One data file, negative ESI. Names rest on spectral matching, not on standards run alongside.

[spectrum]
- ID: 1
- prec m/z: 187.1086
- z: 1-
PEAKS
187.1090;28 C8H15N2O3- precursor
144.1030;17 C7H14NO2-
143.1188;59 C7H15N2O-
142.0509;17 C6H8NO3-
130.0872;100 C6H12NO2-
114.0559;32 C5H8NO2-
98.0246;38 C4H4NO2-
84.0453;33 C4H6NO-
80.9650;18
73.0405;46 C2H5N2O-
ID: C8H15N2O3-; most likely C8H16N2O3 as [M-H]-. No structure assigned. It comes off at 9.1 min. CE 77.
Candidates for C8H16N2O3 [M-H]-, with the chance of each: Gly-Leu, CC(C)CC(NC(=O)CN)C(=O)O (44%); Gly-Ile, CCC(C)C(NC(=O)CN)C(=O)O (13%); not listed (43%)

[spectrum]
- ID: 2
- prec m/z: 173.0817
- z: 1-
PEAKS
173.0814;27 C8H13O4- precursor
135.0451;18
113.0608;12 C6H9O2-
112.0404;16
111.0450;29 C6H7O2-
88.0403;20
84.0453;33
79.9572;11
72.0088;27
59.0135;100 C2H3O2-
ID: Ion formula C8H13O4-; adduct and structure open. It comes off at 9.1 min. CE 77.

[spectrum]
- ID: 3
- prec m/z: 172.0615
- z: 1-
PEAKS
172.0614;32 C7H10NO4- precursor
135.0452;49
129.0557;16 C6H9O3-
128.0716;14 C6H10NO2-
111.0450;38 C6H7O2-
109.0294;42 C6H5O2-
88.0403;31 C3H6NO2-
84.0453;64 C4H6NO-
82.0296;16 C4H4NO-
59.0135;100 C2H3O2-
ID: Ion formula C7H10NO4-; adduct and structure open. It comes off at 9.1 min. CE 77.

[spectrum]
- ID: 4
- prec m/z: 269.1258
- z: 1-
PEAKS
251.0557;15
227.1148;12 C9H15N4O3-
183.1250;25 C8H15N4O-
123.0451;11 C7H7O2-
112.0516;100 C4H6N3O-
108.0454;9 C6H6NO-
85.0293;9 C4H5O2-
72.9929;8 C2HO3-
71.0136;8 C3H3O2-
67.0299;11 C3H3N2-
ID: C11H17N4O4-; most likely C11H18N4O4 as [M-H]-. No structure assigned. It comes off at 9.1 min. CE 77.

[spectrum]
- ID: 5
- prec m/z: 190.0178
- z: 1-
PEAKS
146.0611;10
117.0193;30 C4H5O4-
113.0245;8 C5H5O3-
112.0404;31 C5H6NO2-
99.0087;14 C4H3O3-
87.0451;12 C4H7O2-
87.0087;38 C3H3O3-
85.0294;10 C4H5O2-
80.9650;21 HO3S-
79.9572;100
ID: C6H8NO4S-; most likely C6H9NO4S as [M-H]-. No structure assigned. It comes off at 9.2 min. CE 77.

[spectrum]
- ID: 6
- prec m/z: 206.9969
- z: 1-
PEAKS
206.9968;4 C6H7O6S- precursor
144.0454;4
80.9650;100 HO3S-
79.9572;20
ID: C6H7O6S-; most likely C6H8O6S as [M-H]-. No structure assigned. It comes off at 9.2 min. CE 77.
Candidates for C6H8O6S [M-H]-, with the chance of each: hydroxy-[5-(hydroxymethyl)furan-2-yl]methanesulfonic acid, O=S(=O)(O)C(O)c1ccc(CO)o1 (31%); 2-(2,5-dioxooxolan-3-yl)ethanesulfonic acid, O=C1CC(CCS(=O)(=O)O)C(=O)O1 (5%); (4-methyl-2,5-dioxooxolan-3-yl)methanesulfonic acid, CC1C(=O)OC(=O)C1CS(=O)(=O)O (5%); 4.5-Dimethyl-3-hydroxy-2,5-dihydrofuran-2-one sulfate, CC1=C(OS(=O)(=O)O)C(=O)OC1C (3%); not listed (56%)

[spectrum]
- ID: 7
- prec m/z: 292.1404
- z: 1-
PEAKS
236.1052;8
221.1547;20
220.1468;15
131.0908;8
130.0873;100 C6H12NO2-
101.0244;9 C4H5O3-
89.0244;6 C3H5O3-
80.9650;16
79.9572;41
71.0135;9 C3H3O2-
ID: C12H22NO7-; most likely C12H23NO7 as [M-H]-. No structure assigned. It comes off at 9.2 min. CE 77.

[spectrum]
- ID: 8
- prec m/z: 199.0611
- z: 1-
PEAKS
139.0401;65 C7H7O3-
138.0558;30
128.0352;67
125.0244;24 C6H5O3-
108.0455;22
99.0451;100 C5H7O2-
87.0087;44 C3H3O3-
82.0297;42
73.0292;22 C3H5O2-
59.0135;34 C2H3O2-
ID: Ion formula C9H11O5-; adduct and structure open. It comes off at 9.3 min. CE 77.

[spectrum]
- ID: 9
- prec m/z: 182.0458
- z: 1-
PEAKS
163.0400;10
138.0559;28 C7H8NO2-
135.0452;26
123.0450;30 C7H7O2-
123.0324;100 C6H5NO2-•
121.0294;39 C7H5O2-
119.0502;20
96.0454;12 C5H6NO-
80.9650;12
79.9572;11
ID: Ion formula C8H8NO4-; adduct and structure open. It comes off at 9.3 min. CE 77.

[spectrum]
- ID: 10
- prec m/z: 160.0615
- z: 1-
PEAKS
116.0716;32 C5H10NO2-
113.0243;25 C5H5O3-
101.0243;39 C4H5O3-
98.0247;26 C4H4NO2-
88.0403;31 C3H6NO2-
87.0086;100 C3H3O3-
85.0294;57 C4H5O2-
74.0245;77 C2H4NO2-
71.0136;37 C3H3O2-
59.0135;27 C2H3O2-
ID: Ion formula C6H10NO4-; adduct and structure open. It comes off at 9.4 min. CE 77.

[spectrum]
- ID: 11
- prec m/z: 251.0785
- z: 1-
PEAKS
251.0783;9 C10H11N4O4- precursor
161.0468;11 C7H5N4O-
136.0354;5
135.0311;100 C5H3N4O- (piece *n1cnc2c(O)ncnc21)
126.0308;6 C4H4N3O2-
108.0203;5 C4H2N3O-
92.0253;9 C4H2N3-
80.9650;3
65.9982;6
65.0142;3
ID: C10H12N4O4, seen as [M-H]-. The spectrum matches Deoxyinosine, c1nc2c(O)ncnc2n1C1CC(O)C(CO)O1 (MSI level 2). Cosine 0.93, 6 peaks. It comes off at 9.4 min. CE 77.

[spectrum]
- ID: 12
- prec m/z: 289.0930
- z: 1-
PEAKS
125.0243;100 C6H5O3-
113.0244;71 C5H5O3-
97.0294;39 C5H5O2-
89.0244;42 C3H5O3-
87.0086;39 C3H3O3-
85.0294;73 C4H5O2-
80.9650;49
71.0136;53 C3H3O2-
60.9927;71 CHO3-
59.0135;55 C2H3O2-
ID: Ion formula probably C12H17O8-. It comes off at 9.4 min. CE 77.

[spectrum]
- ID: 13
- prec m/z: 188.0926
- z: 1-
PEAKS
188.0926;29 C8H14NO4- precursor
144.1029;100 C7H14NO2-
130.0872;25 C6H12NO2-
84.0453;19 C4H6NO-
83.0501;49 C5H7O-
79.9571;22
74.0245;29 C2H4NO2-
72.9928;16 C2HO3-
71.0136;21 C3H3O2-
59.9849;18
ID: Ion formula probably C8H14NO4-. It comes off at 9.5 min. CE 77.

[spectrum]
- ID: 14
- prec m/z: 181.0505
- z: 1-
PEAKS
181.0506;25 C9H9O4- precursor
163.0399;73 C9H7O3-
135.0451;100 C8H7O2-
134.0373;19 C8H6O2-•
123.0451;35
123.0326;14
121.0294;53 C7H5O2-
119.0501;89 C8H7O-
81.0344;15
72.9928;44 C2HO3-
ID: Level 3: C9H10O4 | [M-H]- | Hydroxyphenyllactic acid or isomer | O=C(O)C(O)Cc1ccc(O)cc1 Alternative with the same formula: 4-Hydroxyphenyllactic acid (CC(O)(C(=O)O)c1ccc(O)cc1). It comes off at 9.5 min. CE 77.

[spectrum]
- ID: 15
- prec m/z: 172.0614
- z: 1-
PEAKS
172.0614;52 C7H10NO4- precursor
135.0452;10
130.0509;12 C5H8NO3-
128.0716;23 C6H10NO2-
126.0559;19 C6H8NO2-
111.0450;19 C6H7O2-
110.0610;17 C6H8NO-
88.0403;51 C3H6NO2-
84.0453;100 C4H6NO-
59.0135;10 C2H3O2-
ID: Ion formula C7H10NO4-; adduct and structure open. It comes off at 9.5 min. CE 77.

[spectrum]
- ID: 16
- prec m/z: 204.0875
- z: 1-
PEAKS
126.0196;46 C5H4NO3-
116.0716;32 C5H10NO2-
101.0243;100 C4H5O3-
87.0450;30 C4H7O2-
85.0294;42 C4H5O2-
79.9572;32
73.0292;37 C3H5O2-
71.0136;55 C3H3O2-
59.0135;60 C2H3O2-
58.0294;29 C2H4NO-
ID: Ion formula C8H14NO5-; adduct and structure open. It comes off at 9.6 min. CE 77.

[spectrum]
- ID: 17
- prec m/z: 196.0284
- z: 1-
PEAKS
196.0284;49 C5H10NO5S- precursor
152.0021;25 C3H6NO4S-
135.0449;4
124.0410;6
124.0072;62 C2H6NO3S-
123.0325;28
106.9807;18 C2H3O3S-
87.0451;5 C4H7O2-
80.9650;49 HO3S-
79.9571;100
ID: C5H10NO5S-; most likely C5H11NO5S as [M-H]-. No structure assigned. Class: Organic sulfonic acids and derivatives. It comes off at 9.6 min. CE 77.
Candidates for C5H11NO5S [M-H]-, with the chance of each: 2-(2-hydroxypropanoylamino)ethanesulfonic acid, CC(O)C(=O)NCCS(=O)(=O)O (in silico) (23%); not listed (77%)

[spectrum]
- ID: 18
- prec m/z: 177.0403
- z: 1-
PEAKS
130.0509;16
103.0036;100 C3H3O4-
97.0293;13 C5H5O2-
88.0402;11
87.0450;12 C4H7O2-
85.0293;16 C4H5O2-
80.9650;47
79.9571;59
73.0292;11 C3H5O2-
59.0135;14 C2H3O2-
ID: Ion formula C6H9O6-; adduct and structure open. It comes off at 9.6 min. CE 77.

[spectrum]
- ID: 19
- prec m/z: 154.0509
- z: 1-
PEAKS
154.0509;56 C7H8NO3- precursor
125.0436;7
124.0403;100 C6H6NO2-
110.0248;57 C5H4NO2-
109.0283;8
109.0168;62 C5H3NO2-•
96.0454;13 C5H6NO-
94.0297;34 C5H4NO-
93.0457;8
79.9572;17
ID: Ion formula C7H8NO3-; adduct and structure open. It comes off at 9.7 min. CE 77.

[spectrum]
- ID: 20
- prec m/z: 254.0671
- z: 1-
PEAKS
180.0665;100 C9H10NO3-
150.0560;27 C8H8NO2-
125.0243;21 C6H5O3-
124.0403;56 C6H6NO2-
97.0294;20 C5H5O2-
96.0454;25 C5H6NO-
95.0138;62 C5H3O2-
94.0297;63 C5H4NO-
84.0453;81 C4H6NO-
66.0346;29 C4H4N-
ID: C11H12NO6-; most likely C11H13NO6 as [M-H]-. No structure assigned. It comes off at 9.7 min. CE 77.

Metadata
Species named by the depositors: Mus musculus
Instrument: Thermo Q Exactive Orbitrap
Study design: Germ-free NOD mice were colonized with stool microbiota from human trial participants who did or did not respond to short-chain fatty acid biotherapy. Stool metabolomes of the pups were compared between mice receiving responder and non-responder microbiota.
Sample: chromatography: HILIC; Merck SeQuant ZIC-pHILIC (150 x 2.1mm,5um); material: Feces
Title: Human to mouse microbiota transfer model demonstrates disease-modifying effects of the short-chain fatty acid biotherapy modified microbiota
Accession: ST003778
